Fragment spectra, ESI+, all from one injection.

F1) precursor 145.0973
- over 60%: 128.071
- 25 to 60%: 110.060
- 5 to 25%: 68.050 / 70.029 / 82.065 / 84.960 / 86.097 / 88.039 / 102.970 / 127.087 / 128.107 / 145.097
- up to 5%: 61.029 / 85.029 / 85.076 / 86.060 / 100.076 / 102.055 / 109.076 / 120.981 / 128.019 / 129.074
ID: The ion is C6H13N2O2+. It comes off at 0.3 min.
Peak assignments: 68.050 C4H6N+ loss of C2H7NO2; 70.029 C3H4NO+ loss of C3H9NO; 82.065 C5H8N+ loss of CH5NO2; 85.029 C4H5O2+ loss of C2H8N2; 86.097 C5H12N+ loss of CHNO2; 88.039 C3H6NO2+ loss of C3H7N; 110.060 C6H8NO+ loss of H2O + NH3; 127.087 C6H11N2O+ loss of H2O; 128.071 C6H10NO2+ loss of NH3; 145.097 C6H13N2O2+ (precursor)

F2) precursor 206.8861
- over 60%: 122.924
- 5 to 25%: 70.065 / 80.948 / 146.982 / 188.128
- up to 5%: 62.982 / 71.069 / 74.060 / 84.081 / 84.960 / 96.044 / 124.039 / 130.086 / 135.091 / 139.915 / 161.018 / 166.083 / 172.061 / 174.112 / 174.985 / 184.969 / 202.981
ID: Unknown. It comes off at 0.3 min.

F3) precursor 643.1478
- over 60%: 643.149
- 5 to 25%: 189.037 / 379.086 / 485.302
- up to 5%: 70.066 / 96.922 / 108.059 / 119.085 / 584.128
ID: Unknown. It comes off at 0.3 min.

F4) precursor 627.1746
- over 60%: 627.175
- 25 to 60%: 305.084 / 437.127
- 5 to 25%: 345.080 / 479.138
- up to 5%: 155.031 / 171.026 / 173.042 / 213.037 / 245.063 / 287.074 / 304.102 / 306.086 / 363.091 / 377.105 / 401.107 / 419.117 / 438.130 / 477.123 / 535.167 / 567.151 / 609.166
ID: Likely formula C22H36O19 ([M+Na]+, ion C22H36NaO19+). Likely class: Organooxygen compounds. It comes off at 0.3 min.
Peak assignments: 287.074 C10H16NaO8+; 305.084 C10H18NaO9+; 345.080 C12H18NaO10+; 363.091 C12H20NaO11+; 377.105 C13H22NaO11+; 437.127 C15H26NaO13+; 609.166 C22H34NaO18+ loss of H2O; 627.175 C22H36NaO19+ (precursor)

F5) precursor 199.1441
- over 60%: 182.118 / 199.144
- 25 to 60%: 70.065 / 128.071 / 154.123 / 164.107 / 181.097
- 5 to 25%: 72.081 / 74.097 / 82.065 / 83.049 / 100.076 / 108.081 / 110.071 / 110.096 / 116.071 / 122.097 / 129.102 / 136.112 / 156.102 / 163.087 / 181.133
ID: The ion is C10H19N2O2+. It comes off at 0.3 min.
Peak assignments: 70.065 C4H8N+; 72.081 C4H10N+; 74.097 C4H12N+; 82.065 C5H8N+; 83.049 C5H7O+; 100.076 C5H10NO+ loss of C5H9NO; 108.081 C7H10N+ loss of C3H9NO2; 110.096 C7H12N+ loss of C3H7NO2; 116.071 C5H10NO2+ loss of C5H9N; 122.097 C8H12N+ loss of C2H7NO2; 128.071 C6H10NO2+ loss of C4H9N; 129.102 C6H13N2O+ loss of C4H6O; 136.112 C9H14N+ loss of CH5NO2; 154.123 C9H16NO+ loss of CH3NO; 156.102 C8H14NO2+ loss of C2H5N; 164.107 C10H14NO+ loss of H2O + NH3; 181.133 C10H17N2O+ loss of H2O; 182.118 C10H16NO2+ loss of NH3; 199.144 C10H19N2O2+ (precursor)

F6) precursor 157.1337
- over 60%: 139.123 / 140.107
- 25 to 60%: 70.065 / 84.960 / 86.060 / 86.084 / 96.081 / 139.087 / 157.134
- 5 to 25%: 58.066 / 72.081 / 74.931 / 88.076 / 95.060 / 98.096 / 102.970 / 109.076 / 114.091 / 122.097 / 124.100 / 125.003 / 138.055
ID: Likely formula C8H16N2O ([M+H]+, ion C8H17N2O+). It comes off at 0.3 min.
Peak assignments: 58.066 C3H8N+ loss of C5H9NO; 70.065 C4H8N+ loss of C4H9NO; 72.081 C4H10N+ loss of C4H7NO; 86.060 C4H8NO+ loss of C4H9N; 88.076 C4H10NO+ loss of C4H7N; 95.060 C5H7N2+ loss of C3H10O; 96.081 C6H10N+ loss of C2H7NO; 98.096 C6H12N+ loss of C2H5NO; 109.076 C6H9N2+ loss of C2H8O; 114.091 C6H12NO+ loss of C2H5N; 122.097 C8H12N+ loss of H2O + NH3; 139.123 C8H15N2+ loss of H2O; 140.107 C8H14NO+ loss of NH3; 157.134 C8H17N2O+ (precursor)

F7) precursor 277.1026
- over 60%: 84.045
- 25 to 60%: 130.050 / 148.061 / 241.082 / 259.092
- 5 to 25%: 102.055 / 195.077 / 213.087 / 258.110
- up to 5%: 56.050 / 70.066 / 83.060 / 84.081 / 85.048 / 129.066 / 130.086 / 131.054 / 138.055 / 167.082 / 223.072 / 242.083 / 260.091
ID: Likely formula C10H16N2O7 ([M+H]+, ion C10H17N2O7+). Likely class: Carboxylic acids and derivatives. It comes off at 0.3 min.
Peak assignments: 84.045 C4H6NO+; 102.055 C4H8NO2+; 130.050 C5H8NO3+; 148.061 C5H10NO4+; 195.077 C9H11N2O3+ loss of CH6O4; 213.087 C9H13N2O4+ loss of CH2O2 + H2O; 241.082 C10H13N2O5+ loss of 2 H2O; 259.092 C10H15N2O6+ loss of H2O
Structure candidates for C10H16N2O7 [M+H]+, most likely first: Glu-glu, NC(CCC(=O)O)C(=O)NC(CCC(=O)O)C(=O)O, p=0.19; .gamma.-Glutamyl-L-glutamic Acid, NC(CCC(=O)NC(CCC(=O)O)C(=O)O)C(=O)O, p=0.04; not listed, p=0.77

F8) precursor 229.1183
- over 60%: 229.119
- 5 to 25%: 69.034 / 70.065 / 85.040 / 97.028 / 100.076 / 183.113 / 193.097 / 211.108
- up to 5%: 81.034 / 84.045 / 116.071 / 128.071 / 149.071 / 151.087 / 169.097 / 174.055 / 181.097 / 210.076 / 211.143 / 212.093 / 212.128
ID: Likely formula C10H16N2O4 ([M+H]+, ion C10H17N2O4+). It comes off at 0.3 min.
Peak assignments: 69.034 C4H5O+; 70.065 C4H8N+; 81.034 C5H5O+; 84.045 C4H6NO+; 85.040 C3H5N2O+; 97.028 C5H5O2+; 100.076 C5H10NO+; 116.071 C5H10NO2+; 128.071 C6H10NO2+; 149.071 C8H9N2O+ loss of C2H8O3; 151.087 C8H11N2O+ loss of C2H6O3; 169.097 C8H13N2O2+ loss of C2H4O2; 181.097 C9H13N2O2+ loss of CH4O2; 183.113 C9H15N2O2+ loss of CH2O2; 193.097 C10H13N2O2+ loss of 2 H2O; 211.108 C10H15N2O3+ loss of H2O; 229.119 C10H17N2O4+ (precursor)

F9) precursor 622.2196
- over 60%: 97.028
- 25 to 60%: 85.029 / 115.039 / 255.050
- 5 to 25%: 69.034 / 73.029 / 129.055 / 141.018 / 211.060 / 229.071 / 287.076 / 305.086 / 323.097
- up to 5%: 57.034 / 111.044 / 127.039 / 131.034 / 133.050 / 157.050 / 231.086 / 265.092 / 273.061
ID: Likely formula C22H36O19 ([M+NH4]+, ion C22H40NO19+). It comes off at 0.3 min.
Peak assignments: 69.034 C4H5O+; 73.029 C3H5O2+; 85.029 C4H5O2+; 97.028 C5H5O2+; 115.039 C5H7O3+; 129.055 C6H9O3+; 133.050 C5H9O4+; 141.018 C6H5O4+; 211.060 C10H11O5+; 229.071 C10H13O6+; 231.086 C10H15O6+; 255.050 C11H11O7+; 287.076 C12H15O8+; 305.086 C12H17O9+; 323.097 C12H19O10+

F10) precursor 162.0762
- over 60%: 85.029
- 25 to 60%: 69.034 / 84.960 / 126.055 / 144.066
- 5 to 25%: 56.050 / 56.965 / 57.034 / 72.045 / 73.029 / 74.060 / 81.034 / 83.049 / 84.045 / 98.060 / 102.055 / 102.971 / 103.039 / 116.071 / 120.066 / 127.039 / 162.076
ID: The ion is C6H12NO4+. It comes off at 0.3 min.
Peak assignments: 56.050 C3H6N+; 57.034 C3H5O+; 69.034 C4H5O+ loss of C2H7NO3; 72.045 C3H6NO+ loss of C3H6O3; 73.029 C3H5O2+ loss of C3H7NO2; 74.060 C3H8NO+ loss of C3H4O3; 81.034 C5H5O+ loss of CH7NO3; 83.049 C5H7O+ loss of CH5NO3; 84.045 C4H6NO+ loss of C2H6O3; 85.029 C4H5O2+ loss of C2H7NO2; 98.060 C5H8NO+ loss of CH2O2 + H2O; 102.055 C4H8NO2+ loss of C2H4O2; 103.039 C4H7O3+ loss of C2H5NO; 116.071 C5H10NO2+ loss of CH2O2; 120.066 C4H10NO3+ loss of C2H2O; 126.055 C6H8NO2+ loss of 2 H2O; 127.039 C6H7O3+ loss of H2O + NH3; 144.066 C6H10NO3+ loss of H2O; 162.076 C6H12NO4+ (precursor)

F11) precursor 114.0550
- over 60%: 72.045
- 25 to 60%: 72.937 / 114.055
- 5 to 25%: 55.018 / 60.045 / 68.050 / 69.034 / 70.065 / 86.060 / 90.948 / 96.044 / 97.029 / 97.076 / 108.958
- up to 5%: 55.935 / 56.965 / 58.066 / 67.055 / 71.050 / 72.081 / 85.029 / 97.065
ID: The ion is C5H8NO2+. It comes off at 0.3 min.
Peak assignments: 55.018 C3H3O+ loss of C2H5NO; 60.045 C2H6NO+ loss of C3H2O; 68.050 C4H6N+ loss of CH2O2; 69.034 C4H5O+ loss of CH3NO; 70.065 C4H8N+ loss of CO2; 72.045 C3H6NO+ loss of C2H2O; 86.060 C4H8NO+ loss of CO; 96.044 C5H6NO+ loss of H2O; 97.029 C5H5O2+ loss of NH3; 114.055 C5H8NO2+ (precursor)
Structure candidates, most likely first: N-formyl-N-methylprop-2-enamide, C=CC(=O)N(C)C=O as [M+H]+, p=0.06; N-Acetyl-beta-alanine, CC(=O)NCCC(=O)O as [M+H-H2O]+, p=0.05; N-ethenyl-N-formylacetamide, C=CN(C=O)C(C)=O as [M+H]+, p=0.03; Glutarimide, O=C1CCCC(=O)N1 as [M+H]+, p=0.03; not listed, p=0.83

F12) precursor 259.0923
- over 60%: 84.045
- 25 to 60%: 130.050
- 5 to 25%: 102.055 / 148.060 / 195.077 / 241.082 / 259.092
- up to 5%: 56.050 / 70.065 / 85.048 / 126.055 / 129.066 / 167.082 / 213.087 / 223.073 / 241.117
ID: The ion is C10H15N2O6+. May be an in-source fragment of F7. It comes off at 0.4 min.
Peak assignments: 84.045 C4H6NO+; 102.055 C4H8NO2+; 130.050 C5H8NO3+; 148.060 C5H10NO4+; 195.077 C9H11N2O3+ loss of CH2O2 + H2O; 241.082 C10H13N2O5+ loss of H2O; 259.092 C10H15N2O6+ (precursor)

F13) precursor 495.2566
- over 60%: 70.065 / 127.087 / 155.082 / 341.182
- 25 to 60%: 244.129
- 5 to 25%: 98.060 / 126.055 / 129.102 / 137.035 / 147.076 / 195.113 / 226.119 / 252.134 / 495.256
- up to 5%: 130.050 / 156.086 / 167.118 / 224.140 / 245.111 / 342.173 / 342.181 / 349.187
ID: Likely formula C22H34N6O7 ([M+H]+, ion C22H35N6O7+). It comes off at 0.4 min.
Peak assignments: 70.065 C4H8N+; 98.060 C5H8NO+; 126.055 C6H8NO2+; 127.087 C6H11N2O+; 129.102 C6H13N2O+; 137.035 C6H5N2O2+; 147.076 C5H11N2O3+; 155.082 C7H11N2O2+; 195.113 C10H15N2O2+; 226.119 C10H16N3O3+; 244.129 C10H18N3O4+; 252.134 C12H18N3O3+; 341.182 C15H25N4O5+; 342.181 C19H24N3O3+; 495.256 C22H35N6O7+ (precursor)
Structure candidates for C22H34N6O7 [M+H]+, most likely first: NCC(=O)N1CCCC1C(=O)N1CCCC1C(=O)N1CCCC1C(=O)NC(CCC(N)=O)C(=O)O (in silico), p=0.23; not listed, p=0.77

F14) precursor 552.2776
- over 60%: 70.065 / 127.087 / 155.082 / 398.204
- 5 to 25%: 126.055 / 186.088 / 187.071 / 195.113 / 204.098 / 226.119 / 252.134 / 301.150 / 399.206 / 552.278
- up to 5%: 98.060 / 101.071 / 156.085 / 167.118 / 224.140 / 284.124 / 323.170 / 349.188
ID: Likely formula C24H37N7O8 ([M+H]+, ion C24H38N7O8+). It comes off at 0.4 min.
Peak assignments: 70.065 C4H8N+; 98.060 C5H8NO+; 126.055 C6H8NO2+; 127.087 C6H11N2O+; 155.082 C7H11N2O2+; 186.088 C7H12N3O3+; 187.071 C7H11N2O4+; 195.113 C10H15N2O2+; 204.098 C7H14N3O4+; 224.140 C11H18N3O2+; 226.119 C10H16N3O3+; 252.134 C12H18N3O3+; 284.124 C12H18N3O5+; 301.150 C12H21N4O5+; 398.204 C17H28N5O6+; 552.278 C24H38N7O8+ (precursor)
Structure candidates for C24H37N7O8 [M+H]+, most likely first: NCC(=O)N1CCCC1C(=O)N1CCCC1C(=O)N1CCCC1C(=O)NC(CCC(N)=O)C(=O)NCC(=O)O (in silico), p=0.22; not listed, p=0.78

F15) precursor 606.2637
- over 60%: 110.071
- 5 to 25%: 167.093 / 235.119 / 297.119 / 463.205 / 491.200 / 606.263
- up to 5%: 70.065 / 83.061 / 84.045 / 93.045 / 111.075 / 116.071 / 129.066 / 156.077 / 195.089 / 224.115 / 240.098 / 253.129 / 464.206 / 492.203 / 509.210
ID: Likely formula C25H35N9O9 ([M+H]+, ion C25H36N9O9+). It comes off at 0.4 min.
Peak assignments: 110.071 C5H8N3+; 156.077 C6H10N3O2+; 167.093 C7H11N4O+; 224.115 C9H14N5O2+; 235.119 C11H15N4O2+; 463.205 C19H27N8O6+; 491.200 C20H27N8O7+; 606.263 C25H36N9O9+ (precursor)
Structure candidates for C25H35N9O9 [M+H]+, most likely first: NC(=O)CCC(NC(=O)C1CCC(=O)N1)C(=O)NCC(=O)NCC(=O)NC(Cc1cnc[nH]1)C(=O)N1CCCC1C(=O)O (in silico), p=0.17; not listed, p=0.83

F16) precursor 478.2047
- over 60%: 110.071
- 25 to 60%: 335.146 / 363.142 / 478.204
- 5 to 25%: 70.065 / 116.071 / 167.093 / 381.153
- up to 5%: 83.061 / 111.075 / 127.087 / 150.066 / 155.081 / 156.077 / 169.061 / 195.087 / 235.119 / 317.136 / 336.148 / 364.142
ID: Likely formula C20H27N7O7 ([M+H]+, ion C20H28N7O7+). It comes off at 0.4 min.
Peak assignments: 70.065 C4H8N+; 110.071 C5H8N3+; 116.071 C5H10NO2+; 156.077 C6H10N3O2+; 167.093 C7H11N4O+; 317.136 C14H17N6O3+; 335.146 C14H19N6O4+; 363.142 C15H19N6O5+; 381.153 C15H21N6O6+ loss of C5H7NO; 478.204 C20H28N7O7+ (precursor)
Structure candidates for C20H27N7O7 [M+H]+, most likely first: O=C(CNC(=O)C1CCC(=O)N1)NCC(=O)NC(Cc1cnc[nH]1)C(=O)N1CCCC1C(=O)O (in silico), p=0.18; not listed, p=0.82

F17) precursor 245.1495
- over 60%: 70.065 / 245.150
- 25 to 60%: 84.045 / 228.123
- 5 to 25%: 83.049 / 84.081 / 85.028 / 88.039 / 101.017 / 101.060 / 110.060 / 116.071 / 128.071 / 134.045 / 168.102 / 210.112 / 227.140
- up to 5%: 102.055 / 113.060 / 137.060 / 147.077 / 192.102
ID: The ion is C11H21N2O4+. It comes off at 0.4 min.
Peak assignments: 70.065 C4H8N+; 83.049 C5H7O+; 84.045 C4H6NO+; 84.081 C5H10N+; 85.028 C4H5O2+; 88.039 C3H6NO2+; 101.060 C5H9O2+; 102.055 C4H8NO2+; 110.060 C6H8NO+; 113.060 C6H9O2+; 116.071 C5H10NO2+; 128.071 C6H10NO2+; 134.045 C4H8NO4+; 137.060 C8H9O2+; 147.077 C5H11N2O3+ loss of C6H10O; 168.102 C9H14NO2+ loss of C2H7NO2; 192.102 C11H14NO2+ loss of 2 H2O + NH3; 210.112 C11H16NO3+ loss of H2O + NH3; 227.140 C11H19N2O3+ loss of H2O; 228.123 C11H18NO4+ loss of NH3; 245.150 C11H21N2O4+ (precursor)

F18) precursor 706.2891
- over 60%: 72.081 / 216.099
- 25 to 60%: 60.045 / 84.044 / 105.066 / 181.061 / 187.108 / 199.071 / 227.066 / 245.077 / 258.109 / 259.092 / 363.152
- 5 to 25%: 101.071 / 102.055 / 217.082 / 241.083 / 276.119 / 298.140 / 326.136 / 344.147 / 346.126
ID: Likely formula C27H43N7O15 ([M+H]+, ion C27H44N7O15+). It comes off at 0.4 min.
Peak assignments: 60.045 C2H6NO+; 72.081 C4H10N+; 84.044 C4H6NO+; 101.071 C4H9N2O+; 102.055 C4H8NO2+; 105.066 C3H9N2O2+; 181.061 C8H9N2O3+; 187.108 C8H15N2O3+; 199.071 C8H11N2O4+; 217.082 C8H13N2O5+; 227.066 C9H11N2O5+; 259.092 C10H15N2O6+; 344.147 C15H18N7O3+; 363.152 C13H23N4O8+

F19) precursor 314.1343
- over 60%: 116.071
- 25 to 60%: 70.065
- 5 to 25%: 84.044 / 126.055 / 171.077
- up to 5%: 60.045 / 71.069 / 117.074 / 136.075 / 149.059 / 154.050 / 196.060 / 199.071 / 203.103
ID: Likely formula C13H19N3O6 ([M+H]+, ion C13H20N3O6+). It comes off at 0.5 min.
Peak assignments: 70.065 C4H8N+; 84.044 C4H6NO+; 116.071 C5H10NO2+; 126.055 C6H8NO2+; 171.077 C7H11N2O3+; 199.071 C8H11N2O4+
Structure candidates, most likely first: O=C1CCC(C(=O)NC(CO)C(=O)N2CCCC2C(=O)O)N1 as [M+H]+ (in silico), p=0.19; Glu-Ser-Pro, NC(CCC(=O)O)C(=O)NC(CO)C(=O)N1CCCC1C(=O)O as [M+H-H2O]+, p=0.04; not listed, p=0.77

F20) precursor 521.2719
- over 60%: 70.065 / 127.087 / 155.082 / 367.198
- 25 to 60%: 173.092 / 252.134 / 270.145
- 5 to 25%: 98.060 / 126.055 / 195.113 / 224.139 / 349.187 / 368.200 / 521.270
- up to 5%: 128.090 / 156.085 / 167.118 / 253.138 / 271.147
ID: Likely formula C24H36N6O7 ([M+H]+, ion C24H37N6O7+). It comes off at 0.5 min.
Peak assignments: 70.065 C4H8N+; 98.060 C5H8NO+; 126.055 C6H8NO2+; 127.087 C6H11N2O+; 155.082 C7H11N2O2+; 167.118 C9H15N2O+; 173.092 C7H13N2O3+; 195.113 C10H15N2O2+; 224.139 C11H18N3O2+; 252.134 C12H18N3O3+; 270.145 C12H20N3O4+; 349.187 C17H25N4O4+; 367.198 C17H27N4O5+; 521.270 C24H37N6O7+ (precursor)
Structure candidates for C24H36N6O7 [M+H]+, most likely first: NCC(=O)N1CCCC1C(=O)N1CCCC1C(=O)N1CCCC1C(=O)N1CCCC1C(=O)NCC(=O)O (in silico), p=0.19; O=C(NCC(=O)N1CCCC1C(=O)N1CCCC1C(=O)NCC(=O)N1CCCC1C(=O)O)C1CCCN1, p=0.11; not listed, p=0.70

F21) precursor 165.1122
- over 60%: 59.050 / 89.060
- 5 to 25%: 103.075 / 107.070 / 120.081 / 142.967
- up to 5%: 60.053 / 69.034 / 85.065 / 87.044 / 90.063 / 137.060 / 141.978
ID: C7H17O4+ fits the precursor and fragments; [M+H]+ of C7H16O4. Structure not assigned. It comes off at 0.5 min.
Peak assignments: 59.050 C3H7O+; 89.060 C4H9O2+ loss of C3H8O2; 103.075 C5H11O2+ loss of C2H6O2; 107.070 C4H11O3+ loss of C3H6O

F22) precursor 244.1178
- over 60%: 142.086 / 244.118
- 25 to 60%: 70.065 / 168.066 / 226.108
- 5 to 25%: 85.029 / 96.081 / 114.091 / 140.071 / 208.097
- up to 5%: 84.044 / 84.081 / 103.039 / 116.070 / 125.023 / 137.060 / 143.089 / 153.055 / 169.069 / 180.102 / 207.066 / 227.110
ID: The ion is C11H18NO5+. It comes off at 0.5 min.
Peak assignments: 70.065 C4H8N+; 85.029 C4H5O2+; 96.081 C6H10N+; 103.039 C4H7O3+; 114.091 C6H12NO+; 116.070 C5H10NO2+; 125.023 C6H5O3+; 140.071 C7H10NO2+; 142.086 C7H12NO2+; 168.066 C8H10NO3+ loss of C3H8O2; 208.097 C11H14NO3+ loss of 2 H2O; 226.108 C11H16NO4+ loss of H2O; 244.118 C11H18NO5+ (precursor)

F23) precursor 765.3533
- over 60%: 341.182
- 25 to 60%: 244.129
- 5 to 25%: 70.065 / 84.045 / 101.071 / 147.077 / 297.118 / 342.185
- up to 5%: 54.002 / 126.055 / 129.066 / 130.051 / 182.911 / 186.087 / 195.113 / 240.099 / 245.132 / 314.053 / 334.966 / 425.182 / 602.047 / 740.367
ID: Likely formula C32H48N10O12 ([M+H]+, ion C32H49N10O12+). It comes off at 0.6 min.
Peak assignments: 70.065 C4H8N+; 84.045 C4H6NO+; 101.071 C4H9N2O+; 129.066 C5H9N2O2+; 147.077 C5H11N2O3+; 186.087 C7H12N3O3+; 244.129 C10H18N3O4+
Structure candidates for C32H48N10O12 [M+H]+, most likely first: NC(=O)CCC(NC(=O)C1CCCN1C(=O)C1CCCN1C(=O)C(CCC(N)=O)NC(=O)C(CCC(N)=O)NC(=O)CNC(=O)C1CCC(=O)N1)C(=O)O (in silico), p=0.21; not listed, p=0.79

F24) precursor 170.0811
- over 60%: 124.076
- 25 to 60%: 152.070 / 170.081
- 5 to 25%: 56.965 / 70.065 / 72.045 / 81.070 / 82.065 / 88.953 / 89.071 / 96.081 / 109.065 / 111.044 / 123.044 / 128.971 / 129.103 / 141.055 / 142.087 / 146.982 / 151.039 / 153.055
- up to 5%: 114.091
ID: Likely formula C8H11NO3 ([M+H]+, ion C8H12NO3+). It comes off at 0.6 min.
Peak assignments: 70.065 C4H8N+; 72.045 C3H6NO+ loss of C5H6O2; 81.070 C6H9+ loss of C2H3NO3; 82.065 C5H8N+ loss of C3H4O3; 96.081 C6H10N+ loss of C2H2O3; 109.065 C7H9O+ loss of CH3NO2; 111.044 C6H7O2+ loss of C2H5NO; 114.091 C6H12NO+ loss of C2O2; 123.044 C7H7O2+ loss of CH5NO; 124.076 C7H10NO+ loss of CH2O2; 141.055 C7H9O3+ loss of CH3N; 142.087 C7H12NO2+ loss of CO; 152.070 C8H10NO2+ loss of H2O; 153.055 C8H9O3+ loss of NH3; 170.081 C8H12NO3+ (precursor)

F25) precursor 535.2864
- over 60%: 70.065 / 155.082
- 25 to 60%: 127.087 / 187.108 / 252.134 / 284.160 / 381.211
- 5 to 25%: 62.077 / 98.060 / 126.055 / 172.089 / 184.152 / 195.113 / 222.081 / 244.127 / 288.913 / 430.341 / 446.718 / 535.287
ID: Likely formula C25H38N6O7 ([M+H]+, ion C25H39N6O7+). Likely class: Polypeptides. It comes off at 0.7 min.
Peak assignments: 70.065 C4H8N+; 98.060 C5H8NO+; 126.055 C6H8NO2+; 127.087 C6H11N2O+; 155.082 C7H11N2O2+; 187.108 C8H15N2O3+; 195.113 C10H15N2O2+; 252.134 C12H18N3O3+; 284.160 C13H22N3O4+; 381.211 C13H29N6O7+; 535.287 C25H39N6O7+ (precursor)
Structure candidates for C25H38N6O7 [M+H]+, most likely first: CC(NC(=O)C1CCCN1C(=O)C1CCCN1C(=O)C1CCCN1C(=O)C1CCCN1C(=O)CN)C(=O)O (in silico), p=0.11; not listed, p=0.89

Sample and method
Source: Homo sapiens
Mass spectrometer: Q Exactive
Preparation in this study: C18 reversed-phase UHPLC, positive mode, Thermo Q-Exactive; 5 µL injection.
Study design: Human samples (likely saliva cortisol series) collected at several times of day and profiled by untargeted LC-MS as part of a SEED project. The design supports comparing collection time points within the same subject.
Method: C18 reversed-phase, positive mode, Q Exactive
Time: 16:00
Title: SEED - - part 1 Jan 2018
